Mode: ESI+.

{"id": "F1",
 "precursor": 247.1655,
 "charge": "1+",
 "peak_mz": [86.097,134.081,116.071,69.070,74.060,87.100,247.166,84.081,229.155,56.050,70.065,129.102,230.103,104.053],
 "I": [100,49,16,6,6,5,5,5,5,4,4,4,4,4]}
Fragments: 134.081 C5H12NO3+, 86.097 C5H12N+. Ion C11H23N2O4+, likely [M+H]+ of C11H22N2O4; structure open. Retention 57 s.

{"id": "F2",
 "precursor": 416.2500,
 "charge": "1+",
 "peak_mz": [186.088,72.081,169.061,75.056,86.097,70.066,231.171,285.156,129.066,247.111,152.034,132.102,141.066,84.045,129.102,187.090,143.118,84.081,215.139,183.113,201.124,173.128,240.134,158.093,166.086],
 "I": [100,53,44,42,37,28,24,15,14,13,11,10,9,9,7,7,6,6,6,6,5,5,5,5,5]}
Main product ions: 186.088 C7H12N3O3+, 169.061 C7H9N2O3+, 72.081 C4H10N+. Ion C18H34N5O6+, likely [M+H]+ of C18H33N5O6; structure open. Retention 108 s.

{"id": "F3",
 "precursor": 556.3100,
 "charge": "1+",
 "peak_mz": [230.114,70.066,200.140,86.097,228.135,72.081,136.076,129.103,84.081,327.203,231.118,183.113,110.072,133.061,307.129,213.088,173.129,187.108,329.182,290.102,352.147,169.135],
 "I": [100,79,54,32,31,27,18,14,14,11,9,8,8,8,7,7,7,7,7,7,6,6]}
Assigned ions: 200.140 C9H18N3O2+, 70.066 C4H8N+. Ion C24H42N7O8+, likely [M+H]+ of C24H41N7O8; structure open. Retention 112 s.
Chance of each structure for C24H41N7O8 [M+H]+: CCC(C)C(NC(=O)C(N)CC(N)=O)C(=O)NC(C(=O)N1CCCC1C(=O)NC(CC(N)=O)C(=O)O)C(C)C (in silico) 12%; CC(C)CC(NC(=O)C(N)CC(N)=O)C(=O)NC(C(=O)N1CCCC1C(=O)NC(CC(N)=O)C(=O)O)C(C)C (in silico) 3%; something else 85%

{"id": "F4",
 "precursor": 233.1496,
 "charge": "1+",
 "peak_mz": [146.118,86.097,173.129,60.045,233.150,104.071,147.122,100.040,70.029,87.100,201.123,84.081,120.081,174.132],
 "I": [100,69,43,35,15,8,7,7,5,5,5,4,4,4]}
Fragment formulas: 201.123 C9H17N2O3+, 173.129 C8H17N2O2+, 146.118 C7H16NO2+, 86.097 C5H12N+, 84.081 C5H10N+, 60.045 C2H6NO+. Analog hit: Ser-Ile | CCC(C)C(NC(=O)C(N)CO)C(=O)O | [M+H]+ | delta +14.0157 | +CH2. That gives C10H20N2O4 ([M+H]+). Likely change: one more CH2 (methylated form or homolog). The scaffold is a hypothesis. Retention 101 s.

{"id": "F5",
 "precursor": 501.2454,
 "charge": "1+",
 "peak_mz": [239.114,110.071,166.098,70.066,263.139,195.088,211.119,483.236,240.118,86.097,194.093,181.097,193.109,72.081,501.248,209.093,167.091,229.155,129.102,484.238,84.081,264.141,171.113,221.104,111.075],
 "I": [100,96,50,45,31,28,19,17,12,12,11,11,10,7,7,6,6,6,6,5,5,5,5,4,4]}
Fragments: 239.114 C10H15N4O3+, 166.098 C8H12N3O+, 110.071 C5H8N3+, 70.066 C4H8N+. Ion C24H33N6O6+, likely [M+H]+ of C24H32N6O6; structure open. Retention 100 s.
Chance of each structure for C24H32N6O6 [M+H]+: CC(O)C(NC(=O)C(N)Cc1cnc[nH]1)C(=O)N1CCCC1C(=O)NC(Cc1ccccc1)C(=O)O (in silico) 21%; something else 79%

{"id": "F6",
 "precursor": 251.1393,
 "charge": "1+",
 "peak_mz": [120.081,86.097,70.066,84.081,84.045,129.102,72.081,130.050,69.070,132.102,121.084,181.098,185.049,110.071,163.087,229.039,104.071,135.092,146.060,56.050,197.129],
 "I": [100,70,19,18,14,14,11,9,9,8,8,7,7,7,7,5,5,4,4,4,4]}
Fragment formulas: 120.081 C8H10N+, 86.097 C5H12N+. Ion C13H19N2O3+, likely [M+H]+ of C13H18N2O3; structure open. Retention 113 s.

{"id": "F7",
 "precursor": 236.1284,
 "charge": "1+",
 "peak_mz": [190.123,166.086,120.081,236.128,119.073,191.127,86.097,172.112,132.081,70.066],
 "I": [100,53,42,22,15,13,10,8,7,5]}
Assigned ions: 190.123 C12H16NO+, 172.112 C12H14N+, 166.086 C9H12NO2+, 132.081 C9H10N+, 120.081 C8H10N+, 86.097 C5H12N+. Ion C13H18NO3+, likely [M+H]+ of C13H17NO3; structure open. Retention 68 s.
Chance of each structure for C13H17NO3 [M+H]+: 2-(2-methylpropanoylamino)-3-phenylpropanoic acid, CC(C)C(=O)NC(Cc1ccccc1)C(=O)O 8%; CC(=O)C(C)NC(Cc1ccccc1)C(=O)O (in silico) 6%; Phe-C4:0, CCCC(=O)NC(Cc1ccccc1)C(=O)O 5%; something else 81%

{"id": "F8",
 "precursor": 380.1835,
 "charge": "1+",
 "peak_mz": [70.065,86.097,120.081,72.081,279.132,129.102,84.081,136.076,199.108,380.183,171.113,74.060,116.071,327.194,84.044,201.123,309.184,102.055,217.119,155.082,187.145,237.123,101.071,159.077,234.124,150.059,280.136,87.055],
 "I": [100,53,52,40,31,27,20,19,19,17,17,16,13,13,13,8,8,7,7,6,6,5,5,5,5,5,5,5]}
Peaks explained: 86.097 C5H12N+, 70.065 C4H8N+. Ion C18H26N3O6+, likely [M+H]+ of C18H25N3O6; structure open. Retention 57 s.
Chance of each structure for C18H25N3O6 [M+H]+: Tyr-Pro-Thr, CC(O)C(NC(=O)C1CCCN1C(=O)C(N)Cc1ccc(O)cc1)C(=O)O 49%; Thr-Pro-Tyr, CC(O)C(N)C(=O)N1CCCC1C(=O)NC(Cc1ccc(O)cc1)C(=O)O 4%; something else 47%

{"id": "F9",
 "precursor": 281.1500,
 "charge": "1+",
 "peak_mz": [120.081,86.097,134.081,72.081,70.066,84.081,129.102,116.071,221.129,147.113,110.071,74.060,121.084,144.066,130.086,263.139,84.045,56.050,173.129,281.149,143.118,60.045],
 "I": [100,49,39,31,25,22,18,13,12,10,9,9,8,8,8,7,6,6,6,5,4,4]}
Ion C14H21N2O4+, likely [M+H]+ of C14H20N2O4; structure open. Retention 104 s.
Chance of each structure for C14H20N2O4 [M+H]+: COC(=O)C(NC(=O)C(N)Cc1ccccc1)C(C)O (in silico) 21%; something else 79%

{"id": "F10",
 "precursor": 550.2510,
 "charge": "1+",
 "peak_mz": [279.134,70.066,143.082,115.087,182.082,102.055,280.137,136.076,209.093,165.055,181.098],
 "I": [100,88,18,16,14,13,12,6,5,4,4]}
Main product ions: 279.134 C14H19N2O4+, 143.082 C6H11N2O2+, 70.066 C4H8N+. The ion is C25H36N5O9+. Retention 92 s.

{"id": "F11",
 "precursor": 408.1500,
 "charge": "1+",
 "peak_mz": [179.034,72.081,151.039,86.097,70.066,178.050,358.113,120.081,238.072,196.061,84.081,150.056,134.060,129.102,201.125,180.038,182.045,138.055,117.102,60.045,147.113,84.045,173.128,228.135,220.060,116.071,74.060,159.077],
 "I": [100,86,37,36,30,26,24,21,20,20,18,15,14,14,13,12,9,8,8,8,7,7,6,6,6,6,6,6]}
Fragment formulas: 179.034 C9H7O4+, 178.050 C9H8NO3+, 151.039 C8H7O3+, 86.097 C5H12N+, 72.081 C4H10N+, 70.066 C4H8N+. Ion C16H26NO11+, likely [M+H]+ of C16H25NO11; structure open. Retention 78 s.
Chance of each structure for C16H25NO11 [M+H]+: COC1(C(=O)O)CC(O)C(NC(C)=O)C(C(OC(C)=O)C(O)COC(C)=O)O1 (in silico) 6%; COC1(C(=O)O)CC(OC(C)=O)C(NC(C)=O)C(C(O)C(O)COC(C)=O)O1 3%; COC(COC(C)=O)C(OC(C)=O)C1OC(O)(C(=O)O)CC(O)C1NC(C)=O (in silico) 3%; something else 88%

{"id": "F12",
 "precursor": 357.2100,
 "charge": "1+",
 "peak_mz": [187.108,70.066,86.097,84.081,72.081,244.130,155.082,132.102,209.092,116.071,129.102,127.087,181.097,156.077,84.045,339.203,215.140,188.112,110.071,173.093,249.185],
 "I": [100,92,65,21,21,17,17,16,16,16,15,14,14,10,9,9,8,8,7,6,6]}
Assigned ions: 244.130 C10H18N3O4+, 187.108 C8H15N2O3+, 86.097 C5H12N+, 84.081 C5H10N+, 72.081 C4H10N+, 70.066 C4H8N+. Ion C16H29N4O5+, likely [M+H]+ of C16H28N4O5; structure open. Retention 83 s.

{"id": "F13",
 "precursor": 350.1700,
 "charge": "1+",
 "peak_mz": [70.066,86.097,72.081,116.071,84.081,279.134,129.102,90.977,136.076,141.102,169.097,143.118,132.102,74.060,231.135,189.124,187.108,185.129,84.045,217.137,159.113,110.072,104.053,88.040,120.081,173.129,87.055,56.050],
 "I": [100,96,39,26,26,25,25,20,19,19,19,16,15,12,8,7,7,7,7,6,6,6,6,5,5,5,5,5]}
Fragment formulas: 279.134 C14H19N2O4+, 116.071 C5H10NO2+, 86.097 C5H12N+, 84.081 C5H10N+, 72.081 C4H10N+, 70.066 C4H8N+. Ion C17H24N3O5+, likely [M+H]+ of C17H23N3O5; structure open. Retention 52 s.
Chance of each structure for C17H23N3O5 [M+H]+: Ala-Pro-Tyr, CC(N)C(=O)N1CCCC1C(=O)NC(Cc1ccc(O)cc1)C(=O)O 10%; something else 90%

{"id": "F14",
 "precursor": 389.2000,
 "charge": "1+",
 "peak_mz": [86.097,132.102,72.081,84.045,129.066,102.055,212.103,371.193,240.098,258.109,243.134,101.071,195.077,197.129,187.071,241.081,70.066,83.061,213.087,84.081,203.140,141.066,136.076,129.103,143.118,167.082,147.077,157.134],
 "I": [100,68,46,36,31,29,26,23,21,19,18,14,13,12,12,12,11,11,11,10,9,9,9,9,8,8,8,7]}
Peaks explained: 132.102 C6H14NO2+, 129.066 C5H9N2O2+, 102.055 C4H8NO2+, 86.097 C5H12N+, 84.045 C4H6NO+, 72.081 C4H10N+. Ion C16H29N4O7+, likely [M+H]+ of C16H28N4O7; structure open. Retention 70 s.
Chance of each structure for C16H28N4O7 [M+H]+: Gln-Glu-Ile, CCC(C)C(NC(=O)C(CCC(=O)O)NC(=O)C(N)CCC(N)=O)C(=O)O 6%; Glu-Gln-Ile, CCC(C)C(NC(=O)C(CCC(N)=O)NC(=O)C(N)CCC(=O)O)C(=O)O 4%; something else 90%

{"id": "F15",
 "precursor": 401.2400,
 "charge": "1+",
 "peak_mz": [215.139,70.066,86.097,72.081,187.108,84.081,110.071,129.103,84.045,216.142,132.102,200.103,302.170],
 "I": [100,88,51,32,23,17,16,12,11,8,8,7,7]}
Fragment formulas: 215.139 C10H19N2O3+, 70.066 C4H8N+. Ion C18H33N4O6+, likely [M+H]+ of C18H32N4O6; structure open. Retention 82 s.
Chance of each structure for C18H32N4O6 [M+H]+: CC(C)C(N)C(=O)NC(CO)C(=O)N1CCCC1C(=O)NC(C(=O)O)C(C)C (in silico) 7%; CC(C)C(NC(=O)C1CCCN1C(=O)C(NC(=O)C(N)CO)C(C)C)C(=O)O (in silico) 4%; something else 89%

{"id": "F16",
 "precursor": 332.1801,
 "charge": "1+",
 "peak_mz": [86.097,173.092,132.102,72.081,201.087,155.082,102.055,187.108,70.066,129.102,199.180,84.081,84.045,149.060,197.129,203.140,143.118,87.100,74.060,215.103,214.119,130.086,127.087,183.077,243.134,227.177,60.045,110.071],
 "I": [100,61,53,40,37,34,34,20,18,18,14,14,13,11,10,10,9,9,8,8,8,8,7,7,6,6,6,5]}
Peaks explained: 173.092 C7H13N2O3+, 132.102 C6H14NO2+, 86.097 C5H12N+, 72.081 C4H10N+. Ion C14H26N3O6+, likely [M+H]+ of C14H25N3O6; structure open. Retention 67 s.

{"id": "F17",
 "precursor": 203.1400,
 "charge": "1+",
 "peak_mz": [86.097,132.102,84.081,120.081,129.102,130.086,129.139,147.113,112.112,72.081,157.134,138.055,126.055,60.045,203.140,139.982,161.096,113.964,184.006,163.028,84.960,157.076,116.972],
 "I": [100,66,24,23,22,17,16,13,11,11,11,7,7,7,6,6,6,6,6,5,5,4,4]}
Peaks explained: 132.102 C6H14NO2+, 120.081 C8H10N+, 86.097 C5H12N+, 84.081 C5H10N+. The ion is C9H19N2O3+. Retention 73 s.

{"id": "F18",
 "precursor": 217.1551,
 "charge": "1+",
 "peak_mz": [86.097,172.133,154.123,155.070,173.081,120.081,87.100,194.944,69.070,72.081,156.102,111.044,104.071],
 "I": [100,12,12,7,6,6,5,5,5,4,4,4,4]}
Assigned ions: 172.133 C9H18NO2+, 154.123 C9H16NO+, 120.081 C8H10N+, 86.097 C5H12N+. Ion C10H21N2O3+, likely [M+H]+ of C10H20N2O3; structure open. Likely class: Carboxylic acids and derivatives. Retention 78 s.

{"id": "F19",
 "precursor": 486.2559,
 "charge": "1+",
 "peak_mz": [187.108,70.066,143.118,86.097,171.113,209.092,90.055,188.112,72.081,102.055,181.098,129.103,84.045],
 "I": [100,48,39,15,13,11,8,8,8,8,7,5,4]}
Assigned ions: 187.108 C8H15N2O3+, 143.118 C7H15N2O+, 86.097 C5H12N+, 70.066 C4H8N+. The ion is C21H36N5O8+. Retention 91 s.

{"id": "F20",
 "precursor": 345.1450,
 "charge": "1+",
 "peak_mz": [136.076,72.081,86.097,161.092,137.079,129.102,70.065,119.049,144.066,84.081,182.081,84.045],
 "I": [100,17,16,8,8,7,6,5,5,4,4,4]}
Level 3: C18H20N2O5 | [M+H]+ | Tyr-Tyr or isomer | NC(Cc1ccc(O)cc1)C(=O)NC(Cc1ccc(O)cc1)C(=O)O. Retention 73 s.

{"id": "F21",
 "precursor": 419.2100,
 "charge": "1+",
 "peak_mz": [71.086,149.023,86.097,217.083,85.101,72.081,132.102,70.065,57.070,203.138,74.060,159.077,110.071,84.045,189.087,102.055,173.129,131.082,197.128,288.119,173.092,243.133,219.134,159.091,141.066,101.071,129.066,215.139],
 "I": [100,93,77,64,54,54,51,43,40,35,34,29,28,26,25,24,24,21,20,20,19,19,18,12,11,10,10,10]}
Fragments: 149.023 C8H5O3+, 86.097 C5H12N+, 71.086 C5H11+. Ion C17H31N4O8+, likely [M+H]+ of C17H30N4O8; structure open. Retention 83 s.

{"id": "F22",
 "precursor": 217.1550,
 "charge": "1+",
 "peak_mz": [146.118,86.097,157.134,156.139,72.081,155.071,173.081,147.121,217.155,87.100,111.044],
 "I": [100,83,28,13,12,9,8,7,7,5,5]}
Main product ions: 157.134 C8H17N2O+, 156.139 C9H18NO+, 146.118 C7H16NO2+, 111.044 C6H7O2+, 86.097 C5H12N+, 72.081 C4H10N+. Ion C10H21N2O3+, likely [M+H]+ of C10H20N2O3; structure open. Likely class: Carboxylic acids and derivatives. Retention 106 s.

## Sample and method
Source: Rattus norvegicus
Mass spectrometer: Q Exactive
Preparation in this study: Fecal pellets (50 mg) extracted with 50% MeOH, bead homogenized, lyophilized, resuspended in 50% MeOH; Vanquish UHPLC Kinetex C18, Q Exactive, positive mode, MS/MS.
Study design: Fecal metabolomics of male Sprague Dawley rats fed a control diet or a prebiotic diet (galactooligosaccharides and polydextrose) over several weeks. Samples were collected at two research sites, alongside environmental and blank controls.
Sample metadata: material: feces
Project: ONR RatStudy
MassIVE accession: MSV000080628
